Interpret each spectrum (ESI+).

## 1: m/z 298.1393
298.139 1000 = precursor
112.087 386 = C5H10N3+
224.091 331 = C11H14NO4+
73.064 322
206.081 290 = C11H12NO3+
70.065 249 = C4H8N+
129.090 193
280.129 145 = C13H18N3O4+
238.107 122 = C12H16NO4+
248.102 117
266.113 109 = C12H16N3O4+
72.056 84
130.098 75 = C5H12N3O+
68.050 71 = C4H6N+
140.957 60
69.058 55
75.110 46
Annotation: The ion is C13H20N3O5+. Confidence 0.98. Retention 0.4 min.

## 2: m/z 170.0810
170.081 1000 = precursor
124.075 435 = C7H10NO+
70.065 404 = C4H8N+
142.086 205 = C7H12NO2+
96.081 173 = C6H10N+
114.091 136 = C6H12NO+
58.066 107 = C3H8N+
74.072 59
106.065 48 = C7H8N+
92.993 43
Annotation: The ion is C8H12NO3+. Confidence 1.00. Retention 0.6 min.
Candidates for C8H11NO3 [M+H]+, with the chance of each: CC1OC(=O)C2CCCN2C1=O, p=13%; not listed, p=87%

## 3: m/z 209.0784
209.078 1000 = precursor
149.060 109 = C9H9O2+
177.054 108
125.060 68 = C7H9O2+
203.939 62
163.112 58
149.096 55
93.070 50 = C7H9+
191.107 39
99.044 39 = C5H7O2+
97.065 38 = C6H9O+
146.827 37
121.065 36 = C8H9O+
123.080 35 = C8H11O+
121.101 33
95.049 32 = C6H7O+
145.101 31
71.049 31 = C4H7O+
151.113 29
113.941 26
59.941 19
Annotation: The ion is C9H14NaO4+. Another ion of the same compound would help confirm this. Confidence 0.95. Retention 2.1 min.

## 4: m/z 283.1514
283.151 1000 = precursor
265.141 228 = C13H22NaO4+
89.060 21 = C4H9O2+
133.086 11 = C6H13O3+
207.102 7
Annotation: The ion is C13H24NaO5+. Confidence 0.95. Retention 2.4 min.

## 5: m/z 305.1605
305.161 1000 = precursor
275.114 112 = C13H15N4O3+
244.131 103 = C13H16N4O+•
259.119 98 = C13H15N4O2+
289.130 57 = C14H17N4O3+
272.127 34 = C14H16N4O2+•
290.136 28
271.121 25
243.124 23 = C13H15N4O+
261.135 21 = C13H17N4O2+
71.887 18
183.171 15
56.917 11
Annotation: C15H21N4O3+; most likely C15H20N4O3 as [M+H]+. No structure assigned. Confidence 0.95. Retention 2.4 min.
Candidates for C15H20N4O3 [M+H]+, with the chance of each: COc1cc(Cc2c(C)nc(N)nc2N)cc(OC)c1OC, p=20%; COc1cc(Nc2cc(N(C)C)ncn2)cc(OC)c1OC, p=6%; CNc1ncc(Cc2cc(OC)c(OC)c(OC)c2)c(N)n1, p=6%; not listed, p=68%

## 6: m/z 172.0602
144.066 1000 = C6H10NO3+
172.061 752 = precursor
70.065 615 = C4H8N+
148.977 479
128.070 355 = C6H10NO2+
126.055 231 = C6H8NO2+
125.961 155
130.966 150
80.050 149 = C5H6N+
154.050 102 = C7H8NO3+
98.060 97 = C5H8NO+
110.060 89 = C6H8NO+
107.951 65
82.065 64 = C5H8N+
71.049 63 = C4H7O+
154.123 56
58.065 47 = C3H8N+
109.102 42
102.058 37
100.075 36
104.878 36
89.955 32
128.001 31
56.920 31
90.914 30
Annotation: The ion is C7H10NO4+. Confidence 0.98. Retention 2.5 min.

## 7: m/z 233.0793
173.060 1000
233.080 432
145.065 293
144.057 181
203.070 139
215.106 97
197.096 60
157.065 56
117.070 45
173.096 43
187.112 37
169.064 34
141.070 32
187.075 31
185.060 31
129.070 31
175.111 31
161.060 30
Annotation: Not annotated. Retention 2.6 min.

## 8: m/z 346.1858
107.049 1000 = C7H7O+
149.096 457 = C10H13O+
178.123 452 = C11H16NO+
176.107 251 = C11H14NO+
261.160 217
85.029 216 = C4H5O2+
152.107 215 = C9H14NO+
265.142 186
138.092 115
126.091 113
124.076 111
150.091 106 = C9H12NO+
86.060 93
283.153 89 = C15H23O5+
110.060 84
136.076 75
215.108 75
93.070 72 = C7H9+
99.044 64 = C5H7O2+
149.060 59 = C9H9O2+
145.049 58 = C6H9O4+
173.058 58
64.070 54
198.136 52
95.900 48
79.004 47
80.116 45
Annotation: The ion is C16H28NO7+. Confidence 1.00. Retention 2.6 min.

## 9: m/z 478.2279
115.039 1000 = C5H7O3+
107.049 742 = C7H7O+
133.050 683 = C5H9O4+
97.028 586 = C5H5O2+
87.044 490 = C4H7O2+
149.096 393 = C10H13O+
149.060 338 = C9H9O2+
69.034 320 = C4H5O+
85.028 302 = C4H5O2+
150.076 201 = C5H12NO4+
173.096 169 = C12H13O+
145.049 136 = C6H9O4+
191.106 129 = C12H15O2+
245.117 107 = C15H17O3+
215.106 106 = C14H15O2+
203.069 100 = C12H11O3+
127.039 75 = C6H7O3+
131.049 68 = C9H7O+
173.060 67 = C11H9O2+
233.117 56 = C14H17O3+
185.096 53 = C13H13O+
277.090 51
60.045 42
169.050 40
109.029 37
232.874 36
275.063 33
119.960 32
Annotation: The ion is C21H36NO11+. Likely class: Fatty Acyls. Confidence 1.00. Retention 2.7 min.

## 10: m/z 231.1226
83.086 1000 = C6H11+
175.096 612 = C8H15O4+
111.080 472 = C7H11O+
231.121 347 = precursor
157.086 238 = C8H13O3+
55.055 202 = C4H7+
69.070 141 = C5H9+
57.034 133
129.091 111 = C7H13O2+
139.075 88 = C8H11O2+
171.117 86
93.070 58 = C7H9+
121.065 43 = C8H9O+
95.085 42 = C7H11+
173.096 37
213.043 34
55.018 32 = C3H3O+
Annotation: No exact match. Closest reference: Suberyl glycine, O=C(O)CCCCCCC(=O)NCC(=O)O ([M+H]+ 232.1179), shifted by -0.9952 (+CH -N). So [M+H]+ of C11H18O5. The scaffold is a hypothesis. Retention 2.7 min.

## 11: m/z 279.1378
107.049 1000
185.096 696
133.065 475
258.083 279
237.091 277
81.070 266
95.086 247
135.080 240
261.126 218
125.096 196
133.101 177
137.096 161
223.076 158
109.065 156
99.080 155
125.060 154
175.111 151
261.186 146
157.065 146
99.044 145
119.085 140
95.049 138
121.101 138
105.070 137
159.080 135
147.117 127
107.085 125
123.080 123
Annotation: No annotation. Retention 3.4 min.

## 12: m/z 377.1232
151.039 1000 = C8H7O3+
178.062 726 = C10H10O3+•
196.073 367 = C10H12O4+•
125.096 347 = C8H13O+
181.049 319 = C9H9O4+
179.070 196 = C10H11O3+
327.122 166
153.054 155 = C8H9O3+
127.112 117 = C8H15O+
163.075 111 = C10H11O2+
177.055 104 = C10H9O3+
151.075 102 = C9H11O2+
147.044 100 = C9H7O2+
195.065 98 = C10H11O4+
85.065 98 = C5H9O+
137.060 95 = C8H9O2+
93.070 94 = C7H9+
125.059 91 = C7H9O2+
109.065 90 = C7H9O+
162.067 87
131.049 86 = C9H7O+
99.044 83 = C5H7O2+
163.112 83 = C11H15O+
71.049 82 = C4H7O+
107.086 82 = C8H11+
167.070 82 = C9H11O3+
123.044 80 = C7H7O2+
71.013 79 = C3H3O2+
Annotation: C19H21O8+; most likely C19H20O8 as [M+H]+. No structure assigned. Confidence 0.84. Retention 3.7 min.

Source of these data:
Source given for the study: environmental samples
MS platform: Q Exactive
Sample: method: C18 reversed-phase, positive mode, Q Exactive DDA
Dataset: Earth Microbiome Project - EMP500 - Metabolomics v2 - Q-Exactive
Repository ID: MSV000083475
